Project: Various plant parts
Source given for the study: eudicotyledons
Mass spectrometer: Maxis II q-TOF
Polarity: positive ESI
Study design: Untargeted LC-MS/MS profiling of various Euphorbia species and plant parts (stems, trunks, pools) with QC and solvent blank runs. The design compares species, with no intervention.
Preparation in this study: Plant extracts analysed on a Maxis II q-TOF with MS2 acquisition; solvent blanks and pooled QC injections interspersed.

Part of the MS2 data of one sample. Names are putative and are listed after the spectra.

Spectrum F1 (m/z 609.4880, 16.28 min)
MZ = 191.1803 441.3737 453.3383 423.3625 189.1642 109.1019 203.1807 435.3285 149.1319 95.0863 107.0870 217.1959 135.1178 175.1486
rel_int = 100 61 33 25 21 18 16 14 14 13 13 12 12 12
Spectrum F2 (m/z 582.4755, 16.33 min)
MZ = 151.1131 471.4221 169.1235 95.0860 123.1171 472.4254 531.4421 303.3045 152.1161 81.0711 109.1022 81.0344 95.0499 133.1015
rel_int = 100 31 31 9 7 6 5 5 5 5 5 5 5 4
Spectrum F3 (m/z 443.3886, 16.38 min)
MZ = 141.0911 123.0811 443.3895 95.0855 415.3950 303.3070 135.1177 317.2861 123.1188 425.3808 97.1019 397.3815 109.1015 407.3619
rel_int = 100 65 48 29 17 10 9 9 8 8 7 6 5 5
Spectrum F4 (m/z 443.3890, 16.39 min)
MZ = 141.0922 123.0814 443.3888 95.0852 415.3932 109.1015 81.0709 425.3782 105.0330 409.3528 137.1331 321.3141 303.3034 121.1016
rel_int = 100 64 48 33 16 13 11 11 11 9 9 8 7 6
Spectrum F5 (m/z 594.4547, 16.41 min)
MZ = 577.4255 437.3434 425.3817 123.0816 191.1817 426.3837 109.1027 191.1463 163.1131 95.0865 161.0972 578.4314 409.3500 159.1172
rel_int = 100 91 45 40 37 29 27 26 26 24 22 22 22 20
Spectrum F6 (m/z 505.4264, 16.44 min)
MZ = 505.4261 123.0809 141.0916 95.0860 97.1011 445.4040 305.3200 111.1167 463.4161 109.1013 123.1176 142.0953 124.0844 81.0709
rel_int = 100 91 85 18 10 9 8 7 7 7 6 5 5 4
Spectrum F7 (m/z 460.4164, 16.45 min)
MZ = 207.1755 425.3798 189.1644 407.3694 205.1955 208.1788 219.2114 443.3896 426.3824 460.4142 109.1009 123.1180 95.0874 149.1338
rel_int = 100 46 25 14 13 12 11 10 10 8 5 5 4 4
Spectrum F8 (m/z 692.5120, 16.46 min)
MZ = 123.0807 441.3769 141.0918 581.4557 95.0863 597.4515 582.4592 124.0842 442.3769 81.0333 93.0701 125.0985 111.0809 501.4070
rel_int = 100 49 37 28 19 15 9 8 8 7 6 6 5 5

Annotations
F1 (609.4880): Ion formula C40H65O4+; adduct and structure open. Likely class: Prenol lipids.
Peak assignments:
- 453.3383 C30H45O3+ (C10H20O lost)
- 441.3737 C30H49O2+ (C10H16O2 lost)
- 435.3285 C30H43O2+ (C10H22O2 lost)
- 423.3625 C30H47O+ (C10H18O3 lost)
- 217.1959 C16H25+
- 203.1807 C15H23+
- 191.1803 C14H23+
- 189.1642 C14H21+
- 109.1019 C8H13+
- 107.0870 C8H11+
- 95.0863 C7H11+
F2 (582.4755): C34H64NO6+; most likely C34H60O6 as [M+NH4]+. No structure assigned.
Peak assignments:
- 471.4221 C32H55O2+ (C2H9NO4 lost)
- 303.3045 C22H39+
- 169.1235 C10H17O2+
- 151.1131 C10H15O+
- 109.1022 C8H13+
- 95.0860 C7H11+
- 95.0499 C6H7O+
- 81.0711 C6H9+
- 81.0344 C5H5O+
F3 (443.3886): Ion formula C30H51O2+; adduct and structure open. (p = 0.99).
Peak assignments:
- 443.3895 precursor
- 425.3808 C30H49O+ (H2O lost)
- 415.3950 C29H51O+ (CO lost)
- 317.2861 C22H37O+ (C8H14O lost)
- 303.3070 C22H39+ (C8H12O2 lost)
- 141.0911 C8H13O2+
- 123.0811 C8H11O+
- 109.1015 C8H13+
- 97.1019 C7H13+
- 95.0855 C7H11+
F4 (443.3890): Ion formula C30H51O2+; adduct and structure open.
Peak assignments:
- 443.3888 precursor
- 425.3782 C30H49O+ (H2O lost)
- 415.3932 C29H51O+ (CO lost)
- 141.0922 C8H13O2+
- 137.1331 C10H17+
- 123.0814 C8H11O+
- 109.1015 C8H13+
- 105.0330 C7H5O+
- 95.0852 C7H11+
- 81.0709 C6H9+
F5 (594.4547): C38H60NO4+; most likely C38H56O4 as [M+NH4]+. No structure assigned. Likely class: Prenol lipids. (p = 0.97).
Peak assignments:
- 577.4255 C38H57O4+ (NH3 lost)
- 437.3434 C30H45O2+ (C8H15NO2 lost)
- 425.3817 C30H49O+ (C8H11NO3 lost)
- 409.3500 C29H45O+ (C9H15NO3 lost)
- 163.1131 C11H15O+
- 161.0972 C11H13O+
- 123.0816 C8H11O+
- 95.0865 C7H11+
F6 (505.4264): Tentative composition C32H57O4+. (p = 0.72).
Peak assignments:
- 505.4261 precursor
- 463.4161 C30H55O3+ (C2H2O lost)
- 445.4040 C30H53O2+ (C2H4O2 lost)
- 305.3200 C22H41+
- 141.0916 C8H13O2+
- 123.0809 C8H11O+
- 111.1167 C8H15+
- 109.1013 C8H13+
- 97.1011 C7H13+
- 95.0860 C7H11+
- 81.0709 C6H9+
F7 (460.4164): C30H54NO2+; most likely C30H50O2 as [M+NH4]+. No structure assigned. (p = 0.99).
Peak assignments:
- 460.4142 precursor
- 443.3896 C30H51O2+ (NH3 lost)
- 425.3798 C30H49O+ (H2O + NH3 lost)
- 407.3694 C30H47+ (2 H2O + NH3 lost)
- 219.2114 C16H27+
- 207.1755 C14H23O+
- 205.1955 C15H25+
- 189.1644 C14H21+
- 109.1009 C8H13+
F8 (692.5120): C40H70NO8+; most likely C40H66O8 as [M+NH4]+. No structure assigned.
Peak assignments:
- 597.4515 C38H61O5+ (C2H9NO3 lost)
- 581.4557 C38H61O4+ (C2H9NO4 lost)
- 441.3769 C30H49O2+
- 141.0918 C8H13O2+
- 123.0807 C8H11O+
- 111.0809 C7H11O+
- 95.0863 C7H11+
- 93.0701 C7H9+
- 81.0333 C5H5O+
